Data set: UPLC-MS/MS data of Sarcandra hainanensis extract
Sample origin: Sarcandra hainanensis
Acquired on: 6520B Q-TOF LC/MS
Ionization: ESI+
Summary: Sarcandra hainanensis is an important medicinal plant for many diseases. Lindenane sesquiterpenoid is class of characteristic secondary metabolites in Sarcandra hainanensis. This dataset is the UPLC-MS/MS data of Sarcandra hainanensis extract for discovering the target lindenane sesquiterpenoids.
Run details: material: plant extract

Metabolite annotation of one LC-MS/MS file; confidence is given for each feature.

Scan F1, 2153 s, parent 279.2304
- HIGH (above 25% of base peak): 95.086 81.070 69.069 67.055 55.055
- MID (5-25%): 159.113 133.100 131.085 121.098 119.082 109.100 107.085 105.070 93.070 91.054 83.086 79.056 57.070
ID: Composition C18H31O2+; not identified further.
Peak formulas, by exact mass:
m/z 55.055 C4H7+
m/z 57.070 C4H9+
m/z 67.055 C5H7+
m/z 69.069 C5H9+
m/z 81.070 C6H9+
m/z 83.086 C6H11+
m/z 91.054 C7H7+
m/z 93.070 C7H9+
m/z 95.086 C7H11+
m/z 105.070 C8H9+
m/z 107.085 C8H11+
m/z 109.100 C8H13+

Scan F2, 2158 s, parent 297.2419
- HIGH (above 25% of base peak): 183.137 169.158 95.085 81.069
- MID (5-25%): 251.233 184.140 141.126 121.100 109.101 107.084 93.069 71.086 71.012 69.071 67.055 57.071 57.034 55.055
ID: Composition C18H33O3+; not identified further.
Peak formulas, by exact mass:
m/z 55.055 C4H7+
m/z 57.034 C3H5O+
m/z 57.071 C4H9+
m/z 67.055 C5H7+
m/z 69.071 C5H9+
m/z 71.012 C3H3O2+
m/z 71.086 C5H11+
m/z 81.069 C6H9+
m/z 93.069 C7H9+
m/z 95.085 C7H11+
m/z 107.084 C8H11+
m/z 109.101 C8H13+
m/z 141.126 C9H17O+
m/z 169.158 C11H21O+
m/z 183.137 C11H19O2+

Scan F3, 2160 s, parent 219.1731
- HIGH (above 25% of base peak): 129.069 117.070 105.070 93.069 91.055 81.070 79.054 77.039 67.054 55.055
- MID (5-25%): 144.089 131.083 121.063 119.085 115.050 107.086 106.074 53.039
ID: Composition C15H23O+; not identified further.
Peak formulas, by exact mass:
m/z 53.039 C4H5+
m/z 55.055 C4H7+
m/z 67.054 C5H7+
m/z 77.039 C6H5+
m/z 79.054 C6H7+
m/z 81.070 C6H9+
m/z 91.055 C7H7+
m/z 93.069 C7H9+
m/z 105.070 C8H9+
m/z 107.086 C8H11+
m/z 117.070 C9H9+
m/z 119.085 C9H11+
m/z 121.063 C8H9O+ (loss of C7H14)

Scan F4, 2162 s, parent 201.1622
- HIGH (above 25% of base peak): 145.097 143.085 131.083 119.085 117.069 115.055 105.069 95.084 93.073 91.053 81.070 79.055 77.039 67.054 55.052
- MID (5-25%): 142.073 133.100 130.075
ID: Composition C15H21+; not identified further.
Peak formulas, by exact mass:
m/z 67.054 C5H7+
m/z 77.039 C6H5+
m/z 79.055 C6H7+
m/z 81.070 C6H9+
m/z 91.053 C7H7+
m/z 95.084 C7H11+
m/z 105.069 C8H9+ (loss of C7H12)
m/z 117.069 C9H9+ (loss of C6H12)
m/z 119.085 C9H11+ (loss of C6H10)
m/z 143.085 C11H11+ (loss of C4H10)

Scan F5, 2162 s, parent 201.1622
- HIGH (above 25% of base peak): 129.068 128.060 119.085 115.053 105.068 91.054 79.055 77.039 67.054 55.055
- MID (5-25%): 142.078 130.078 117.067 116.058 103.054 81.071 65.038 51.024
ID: Composition C15H21+; not identified further.
Peak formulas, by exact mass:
m/z 51.024 C4H3+
m/z 55.055 C4H7+
m/z 65.038 C5H5+
m/z 67.054 C5H7+
m/z 77.039 C6H5+
m/z 79.055 C6H7+
m/z 81.071 C6H9+
m/z 91.054 C7H7+
m/z 103.054 C8H7+ (loss of C7H14)
m/z 115.053 C9H7+ (loss of C6H14)
m/z 119.085 C9H11+ (loss of C6H10)

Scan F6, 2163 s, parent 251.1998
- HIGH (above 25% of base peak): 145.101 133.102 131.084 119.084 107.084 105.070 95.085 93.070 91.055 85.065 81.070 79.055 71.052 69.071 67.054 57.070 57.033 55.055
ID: Ion C16H27O2+, likely [M+H]+ of C16H26O2; structure open.
Peak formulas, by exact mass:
m/z 55.055 C4H7+
m/z 57.033 C3H5O+
m/z 57.070 C4H9+
m/z 67.054 C5H7+
m/z 69.071 C5H9+
m/z 79.055 C6H7+
m/z 81.070 C6H9+
m/z 85.065 C5H9O+
m/z 91.055 C7H7+
m/z 93.070 C7H9+
m/z 95.085 C7H11+
m/z 105.070 C8H9+
m/z 107.084 C8H11+
m/z 119.084 C9H11+

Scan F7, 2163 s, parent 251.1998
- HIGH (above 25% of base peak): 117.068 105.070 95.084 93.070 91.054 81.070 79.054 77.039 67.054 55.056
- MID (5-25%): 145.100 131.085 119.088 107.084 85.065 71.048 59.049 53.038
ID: Ion C16H27O2+, likely [M+H]+ of C16H26O2; structure open.
Peak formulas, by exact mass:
m/z 53.038 C4H5+
m/z 59.049 C3H7O+
m/z 67.054 C5H7+
m/z 71.048 C4H7O+
m/z 77.039 C6H5+
m/z 79.054 C6H7+
m/z 81.070 C6H9+
m/z 85.065 C5H9O+
m/z 91.054 C7H7+
m/z 93.070 C7H9+
m/z 95.084 C7H11+
m/z 105.070 C8H9+
m/z 107.084 C8H11+
m/z 117.068 C9H9+

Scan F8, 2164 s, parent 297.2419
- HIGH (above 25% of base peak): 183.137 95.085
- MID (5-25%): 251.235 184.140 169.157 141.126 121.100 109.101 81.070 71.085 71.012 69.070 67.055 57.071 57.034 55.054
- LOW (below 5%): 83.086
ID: Composition C18H33O3+; not identified further.
Peak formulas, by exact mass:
m/z 55.054 C4H7+
m/z 57.034 C3H5O+
m/z 57.071 C4H9+
m/z 67.055 C5H7+
m/z 69.070 C5H9+
m/z 71.012 C3H3O2+
m/z 71.085 C5H11+
m/z 81.070 C6H9+
m/z 83.086 C6H11+
m/z 95.085 C7H11+
m/z 109.101 C8H13+
m/z 141.126 C9H17O+
m/z 169.157 C11H21O+
m/z 183.137 C11H19O2+
m/z 251.235 C17H31O+ (loss of CH2O2)

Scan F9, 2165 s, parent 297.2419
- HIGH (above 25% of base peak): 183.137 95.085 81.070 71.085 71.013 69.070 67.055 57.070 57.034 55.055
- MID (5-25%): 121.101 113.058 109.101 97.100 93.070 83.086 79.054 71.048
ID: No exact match. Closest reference: FA 18:2 ([M+H-H2O]+ 263.2369), shifted by +34.0055 (+H2O2). That gives C18H33O3+. The scaffold is a hypothesis.
Peak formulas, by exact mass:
m/z 55.055 C4H7+
m/z 57.070 C4H9+
m/z 67.055 C5H7+
m/z 69.070 C5H9+
m/z 71.048 C4H7O+
m/z 71.085 C5H11+
m/z 79.054 C6H7+
m/z 81.070 C6H9+
m/z 83.086 C6H11+
m/z 93.070 C7H9+
m/z 95.085 C7H11+
m/z 97.100 C7H13+
m/z 109.101 C8H13+
m/z 113.058 C6H9O2+
m/z 183.137 C11H19O2+

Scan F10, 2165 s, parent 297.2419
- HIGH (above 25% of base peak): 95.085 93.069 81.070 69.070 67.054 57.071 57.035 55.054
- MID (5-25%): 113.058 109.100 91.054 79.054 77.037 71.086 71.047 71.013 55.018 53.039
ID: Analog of Chaulmoogric Acid (O=C(O)CCCCCCCCCCCCC1C=CCC1); mass difference +15.9949, +O. So [M+H]+ of C18H32O3. Treat the relationship as a lead only.
Peak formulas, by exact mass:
m/z 53.039 C4H5+
m/z 55.018 C3H3O+
m/z 55.054 C4H7+
m/z 57.035 C3H5O+
m/z 57.071 C4H9+
m/z 67.054 C5H7+
m/z 69.070 C5H9+
m/z 71.013 C3H3O2+
m/z 71.086 C5H11+
m/z 79.054 C6H7+
m/z 81.070 C6H9+
m/z 91.054 C7H7+
m/z 93.069 C7H9+
m/z 95.085 C7H11+
m/z 109.100 C8H13+
m/z 113.058 C6H9O2+

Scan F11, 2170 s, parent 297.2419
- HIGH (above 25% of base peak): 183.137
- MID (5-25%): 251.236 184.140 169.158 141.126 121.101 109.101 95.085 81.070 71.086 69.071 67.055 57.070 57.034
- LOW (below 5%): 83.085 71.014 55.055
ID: Composition C18H33O3+; not identified further.
Peak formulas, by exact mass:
m/z 55.055 C4H7+
m/z 57.034 C3H5O+
m/z 57.070 C4H9+
m/z 67.055 C5H7+
m/z 69.071 C5H9+
m/z 71.014 C3H3O2+
m/z 71.086 C5H11+
m/z 81.070 C6H9+
m/z 83.085 C6H11+
m/z 95.085 C7H11+
m/z 109.101 C8H13+
m/z 141.126 C9H17O+
m/z 169.158 C11H21O+
m/z 183.137 C11H19O2+
m/z 251.236 C17H31O+ (loss of CH2O2)

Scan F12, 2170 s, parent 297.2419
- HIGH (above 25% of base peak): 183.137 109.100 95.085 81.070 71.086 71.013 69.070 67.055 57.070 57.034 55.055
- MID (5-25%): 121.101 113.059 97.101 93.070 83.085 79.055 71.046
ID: Composition C18H33O3+; not identified further.
Peak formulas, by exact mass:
m/z 55.055 C4H7+
m/z 57.034 C3H5O+
m/z 57.070 C4H9+
m/z 67.055 C5H7+
m/z 69.070 C5H9+
m/z 71.013 C3H3O2+
m/z 71.086 C5H11+
m/z 79.055 C6H7+
m/z 81.070 C6H9+
m/z 83.085 C6H11+
m/z 93.070 C7H9+
m/z 95.085 C7H11+
m/z 97.101 C7H13+
m/z 109.100 C8H13+
m/z 113.059 C6H9O2+
m/z 183.137 C11H19O2+

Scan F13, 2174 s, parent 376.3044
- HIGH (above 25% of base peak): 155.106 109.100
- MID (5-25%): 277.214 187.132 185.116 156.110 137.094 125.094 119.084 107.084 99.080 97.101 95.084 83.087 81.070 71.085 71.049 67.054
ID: Ion C20H42NO5+, likely [M+NH4]+ of C20H38O5; structure open.
Ranked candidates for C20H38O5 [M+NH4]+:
9,10-dimethoxy-13-hydroxy-11-octadecenoic acid, CCCCCC(O)C=CC(OC)C(CCCCCCCC(=O)O)OC 0.07
11,13-dimethoxy-12-hydroxy-9-octadecenoic acid, CCCCCC(OC)C(O)C(C=CCCCCCCCC(=O)O)OC 0.05
13-ethoxy-9,10-dihydroxyoctadec-11-enoic acid, CCCCCC(C=CC(O)C(O)CCCCCCCC(=O)O)OCC 0.03
other 0.85
Peak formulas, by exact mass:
m/z 67.054 C5H7+
m/z 71.049 C4H7O+
m/z 71.085 C5H11+
m/z 81.070 C6H9+
m/z 83.087 C6H11+
m/z 95.084 C7H11+
m/z 97.101 C7H13+
m/z 99.080 C6H11O+
m/z 107.084 C8H11+
m/z 109.100 C8H13+
m/z 119.084 C9H11+
m/z 137.094 C9H13O+
m/z 155.106 C9H15O2+
m/z 185.116 C10H17O3+
m/z 187.132 C10H19O3+
m/z 277.214 C18H29O2+ (loss of C2H13NO3)

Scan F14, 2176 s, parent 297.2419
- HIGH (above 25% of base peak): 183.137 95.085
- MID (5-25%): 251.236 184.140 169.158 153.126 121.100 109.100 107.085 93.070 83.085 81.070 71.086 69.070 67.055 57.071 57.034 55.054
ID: Composition C18H33O3+; not identified further.
Peak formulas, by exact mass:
m/z 55.054 C4H7+
m/z 57.034 C3H5O+
m/z 57.071 C4H9+
m/z 67.055 C5H7+
m/z 69.070 C5H9+
m/z 71.086 C5H11+
m/z 81.070 C6H9+
m/z 83.085 C6H11+
m/z 93.070 C7H9+
m/z 95.085 C7H11+
m/z 107.085 C8H11+
m/z 109.100 C8H13+
m/z 153.126 C10H17O+
m/z 169.158 C11H21O+
m/z 183.137 C11H19O2+
m/z 251.236 C17H31O+ (loss of CH2O2)

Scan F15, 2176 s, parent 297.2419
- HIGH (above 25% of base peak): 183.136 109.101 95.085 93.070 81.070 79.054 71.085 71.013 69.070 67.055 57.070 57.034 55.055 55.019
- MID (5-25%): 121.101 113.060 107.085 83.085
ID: Composition C18H33O3+; not identified further.
Peak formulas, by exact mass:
m/z 55.019 C3H3O+
m/z 55.055 C4H7+
m/z 57.034 C3H5O+
m/z 57.070 C4H9+
m/z 67.055 C5H7+
m/z 69.070 C5H9+
m/z 71.013 C3H3O2+
m/z 71.085 C5H11+
m/z 79.054 C6H7+
m/z 81.070 C6H9+
m/z 83.085 C6H11+
m/z 93.070 C7H9+
m/z 95.085 C7H11+
m/z 107.085 C8H11+
m/z 109.101 C8H13+
m/z 113.060 C6H9O2+
m/z 183.136 C11H19O2+

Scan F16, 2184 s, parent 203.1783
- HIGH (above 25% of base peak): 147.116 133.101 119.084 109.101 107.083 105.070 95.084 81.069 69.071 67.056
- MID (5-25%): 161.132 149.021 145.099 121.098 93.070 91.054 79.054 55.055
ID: Composition C15H23+; not identified further.
Peak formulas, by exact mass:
m/z 55.055 C4H7+
m/z 69.071 C5H9+
m/z 79.054 C6H7+
m/z 81.069 C6H9+
m/z 91.054 C7H7+
m/z 93.070 C7H9+
m/z 95.084 C7H11+
m/z 105.070 C8H9+ (loss of C7H14)
m/z 109.101 C8H13+ (loss of C7H10)
m/z 119.084 C9H11+ (loss of C6H12)
m/z 147.116 C11H15+ (loss of C4H8)
m/z 161.132 C12H17+ (loss of C3H6)

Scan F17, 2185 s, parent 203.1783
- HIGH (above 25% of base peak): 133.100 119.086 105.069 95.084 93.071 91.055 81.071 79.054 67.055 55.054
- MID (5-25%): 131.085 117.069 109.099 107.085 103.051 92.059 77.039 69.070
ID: Composition C15H23+; not identified further.
Peak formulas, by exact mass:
m/z 55.054 C4H7+
m/z 67.055 C5H7+
m/z 69.070 C5H9+
m/z 77.039 C6H5+
m/z 79.054 C6H7+
m/z 81.071 C6H9+
m/z 91.055 C7H7+
m/z 93.071 C7H9+
m/z 95.084 C7H11+
m/z 105.069 C8H9+ (loss of C7H14)
m/z 107.085 C8H11+ (loss of C7H12)
m/z 109.099 C8H13+ (loss of C7H10)
m/z 117.069 C9H9+ (loss of C6H14)
m/z 119.086 C9H11+ (loss of C6H12)

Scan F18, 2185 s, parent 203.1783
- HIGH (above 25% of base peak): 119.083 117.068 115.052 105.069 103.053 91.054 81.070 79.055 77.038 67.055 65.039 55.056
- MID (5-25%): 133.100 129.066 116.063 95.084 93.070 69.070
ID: Composition C15H23+; not identified further.
Peak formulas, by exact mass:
m/z 65.039 C5H5+
m/z 67.055 C5H7+
m/z 69.070 C5H9+
m/z 77.038 C6H5+
m/z 79.055 C6H7+
m/z 81.070 C6H9+
m/z 91.054 C7H7+
m/z 93.070 C7H9+
m/z 95.084 C7H11+
m/z 103.053 C8H7+
m/z 105.069 C8H9+ (loss of C7H14)
m/z 117.068 C9H9+ (loss of C6H14)

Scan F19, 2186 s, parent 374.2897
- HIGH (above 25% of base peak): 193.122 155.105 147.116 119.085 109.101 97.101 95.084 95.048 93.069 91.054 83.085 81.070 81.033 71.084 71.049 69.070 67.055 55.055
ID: Composition C20H40NO5+; not identified further.
Peak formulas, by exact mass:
m/z 55.055 C4H7+
m/z 67.055 C5H7+
m/z 69.070 C5H9+
m/z 71.049 C4H7O+
m/z 71.084 C5H11+
m/z 81.033 C5H5O+
m/z 81.070 C6H9+
m/z 83.085 C6H11+
m/z 91.054 C7H7+
m/z 93.069 C7H9+
m/z 95.048 C6H7O+
m/z 95.084 C7H11+
m/z 97.101 C7H13+
m/z 109.101 C8H13+
m/z 119.085 C9H11+
m/z 147.116 C11H15+
m/z 155.105 C9H15O2+
m/z 193.122 C12H17O2+

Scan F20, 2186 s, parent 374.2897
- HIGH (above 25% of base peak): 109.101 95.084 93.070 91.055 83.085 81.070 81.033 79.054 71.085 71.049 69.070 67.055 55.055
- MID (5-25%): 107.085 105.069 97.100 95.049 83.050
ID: Composition C20H40NO5+; not identified further.
Peak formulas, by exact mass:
m/z 55.055 C4H7+
m/z 67.055 C5H7+
m/z 69.070 C5H9+
m/z 71.049 C4H7O+
m/z 71.085 C5H11+
m/z 79.054 C6H7+
m/z 81.033 C5H5O+
m/z 81.070 C6H9+
m/z 83.050 C5H7O+
m/z 83.085 C6H11+
m/z 91.055 C7H7+
m/z 93.070 C7H9+
m/z 95.049 C6H7O+
m/z 95.084 C7H11+
m/z 97.100 C7H13+
m/z 105.069 C8H9+
m/z 107.085 C8H11+
m/z 109.101 C8H13+

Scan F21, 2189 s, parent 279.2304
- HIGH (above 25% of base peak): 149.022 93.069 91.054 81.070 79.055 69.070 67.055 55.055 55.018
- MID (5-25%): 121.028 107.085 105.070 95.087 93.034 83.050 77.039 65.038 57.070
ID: Composition C18H31O2+; not identified further.
Peak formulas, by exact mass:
m/z 55.018 C3H3O+
m/z 55.055 C4H7+
m/z 57.070 C4H9+
m/z 65.038 C5H5+
m/z 67.055 C5H7+
m/z 69.070 C5H9+
m/z 77.039 C6H5+
m/z 79.055 C6H7+
m/z 81.070 C6H9+
m/z 83.050 C5H7O+
m/z 91.054 C7H7+
m/z 93.034 C6H5O+
m/z 93.069 C7H9+
m/z 105.070 C8H9+
m/z 107.085 C8H11+

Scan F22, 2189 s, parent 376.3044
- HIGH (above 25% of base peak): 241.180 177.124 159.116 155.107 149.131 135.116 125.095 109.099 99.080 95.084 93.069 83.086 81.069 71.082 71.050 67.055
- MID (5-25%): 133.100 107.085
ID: Ion C20H42NO5+, likely [M+NH4]+ of C20H38O5; structure open.
Ranked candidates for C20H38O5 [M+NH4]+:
9,10-dimethoxy-13-hydroxy-11-octadecenoic acid, CCCCCC(O)C=CC(OC)C(CCCCCCCC(=O)O)OC 0.07
11,13-dimethoxy-12-hydroxy-9-octadecenoic acid, CCCCCC(OC)C(O)C(C=CCCCCCCCC(=O)O)OC 0.05
13-ethoxy-9,10-dihydroxyoctadec-11-enoic acid, CCCCCC(C=CC(O)C(O)CCCCCCCC(=O)O)OCC 0.03
other 0.85
Peak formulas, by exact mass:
m/z 67.055 C5H7+
m/z 71.050 C4H7O+
m/z 81.069 C6H9+
m/z 83.086 C6H11+
m/z 93.069 C7H9+
m/z 95.084 C7H11+
m/z 99.080 C6H11O+
m/z 107.085 C8H11+
m/z 125.095 C8H13O+
m/z 135.116 C10H15+
m/z 149.131 C11H17+
m/z 155.107 C9H15O2+
m/z 159.116 C12H15+

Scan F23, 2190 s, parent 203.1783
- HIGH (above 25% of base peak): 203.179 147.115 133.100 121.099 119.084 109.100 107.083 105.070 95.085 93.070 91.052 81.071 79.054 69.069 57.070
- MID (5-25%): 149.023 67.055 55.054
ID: Composition C15H23+; not identified further.
Peak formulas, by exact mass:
m/z 55.054 C4H7+
m/z 57.070 C4H9+
m/z 67.055 C5H7+
m/z 69.069 C5H9+
m/z 79.054 C6H7+
m/z 81.071 C6H9+
m/z 93.070 C7H9+
m/z 95.085 C7H11+
m/z 105.070 C8H9+ (loss of C7H14)
m/z 107.083 C8H11+ (loss of C7H12)
m/z 109.100 C8H13+ (loss of C7H10)
m/z 119.084 C9H11+ (loss of C6H12)
m/z 147.115 C11H15+ (loss of C4H8)
m/z 203.179 C15H23+ (precursor)

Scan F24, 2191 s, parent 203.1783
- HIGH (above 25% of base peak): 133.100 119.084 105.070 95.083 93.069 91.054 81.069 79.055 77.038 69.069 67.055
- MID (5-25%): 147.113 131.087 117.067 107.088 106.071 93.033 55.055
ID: Composition C15H23+; not identified further.
Peak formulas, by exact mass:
m/z 55.055 C4H7+
m/z 67.055 C5H7+
m/z 69.069 C5H9+
m/z 77.038 C6H5+
m/z 79.055 C6H7+
m/z 81.069 C6H9+
m/z 91.054 C7H7+
m/z 93.069 C7H9+
m/z 105.070 C8H9+ (loss of C7H14)
m/z 119.084 C9H11+ (loss of C6H12)

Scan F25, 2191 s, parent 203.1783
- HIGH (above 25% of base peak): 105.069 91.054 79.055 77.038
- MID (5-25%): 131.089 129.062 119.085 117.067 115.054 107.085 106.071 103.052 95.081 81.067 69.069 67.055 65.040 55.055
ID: Composition C15H23+; not identified further.
Peak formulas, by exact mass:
m/z 55.055 C4H7+
m/z 65.040 C5H5+
m/z 67.055 C5H7+
m/z 69.069 C5H9+
m/z 77.038 C6H5+
m/z 79.055 C6H7+
m/z 91.054 C7H7+
m/z 103.052 C8H7+
m/z 105.069 C8H9+ (loss of C7H14)
m/z 107.085 C8H11+ (loss of C7H12)
m/z 119.085 C9H11+ (loss of C6H12)

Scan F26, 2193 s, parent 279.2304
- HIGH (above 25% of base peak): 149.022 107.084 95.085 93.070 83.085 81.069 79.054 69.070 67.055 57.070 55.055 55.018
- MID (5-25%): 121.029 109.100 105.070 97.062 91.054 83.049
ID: Composition C18H31O2+; not identified further.
Peak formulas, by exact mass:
m/z 55.018 C3H3O+
m/z 55.055 C4H7+
m/z 57.070 C4H9+
m/z 67.055 C5H7+
m/z 69.070 C5H9+
m/z 79.054 C6H7+
m/z 81.069 C6H9+
m/z 83.049 C5H7O+
m/z 83.085 C6H11+
m/z 91.054 C7H7+
m/z 93.070 C7H9+
m/z 95.085 C7H11+
m/z 105.070 C8H9+
m/z 107.084 C8H11+
m/z 109.100 C8H13+

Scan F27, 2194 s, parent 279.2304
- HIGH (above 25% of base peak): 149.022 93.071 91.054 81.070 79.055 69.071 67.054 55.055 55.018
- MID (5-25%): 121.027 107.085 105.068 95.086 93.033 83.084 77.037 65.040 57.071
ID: Composition C18H31O2+; not identified further.
Peak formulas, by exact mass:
m/z 55.018 C3H3O+
m/z 55.055 C4H7+
m/z 57.071 C4H9+
m/z 65.040 C5H5+
m/z 67.054 C5H7+
m/z 69.071 C5H9+
m/z 77.037 C6H5+
m/z 79.055 C6H7+
m/z 81.070 C6H9+
m/z 83.084 C6H11+
m/z 91.054 C7H7+
m/z 93.033 C6H5O+
m/z 93.071 C7H9+
m/z 95.086 C7H11+
m/z 107.085 C8H11+

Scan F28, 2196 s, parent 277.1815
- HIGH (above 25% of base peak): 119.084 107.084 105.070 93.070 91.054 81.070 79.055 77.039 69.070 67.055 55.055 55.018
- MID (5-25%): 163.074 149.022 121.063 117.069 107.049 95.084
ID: Level 4: C14H25FO4 | [M+H]+.
Peak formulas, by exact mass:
m/z 55.018 C3H3O+
m/z 55.055 C4H7+
m/z 67.055 C5H7+
m/z 69.070 C5H9+
m/z 81.070 C6H9+
m/z 95.084 C7H11+
m/z 107.084 C8H11+
m/z 117.069 C9H9+
m/z 119.084 C9H11+

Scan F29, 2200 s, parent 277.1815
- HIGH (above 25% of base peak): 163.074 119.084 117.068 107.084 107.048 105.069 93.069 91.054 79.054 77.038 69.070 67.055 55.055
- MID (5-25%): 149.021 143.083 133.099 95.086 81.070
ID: Level 4: C14H25FO4 | [M+H]+.
Peak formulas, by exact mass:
m/z 55.055 C4H7+
m/z 67.055 C5H7+
m/z 69.070 C5H9+
m/z 81.070 C6H9+
m/z 95.086 C7H11+
m/z 107.084 C8H11+
m/z 117.068 C9H9+
m/z 119.084 C9H11+
m/z 143.083 C11H11+
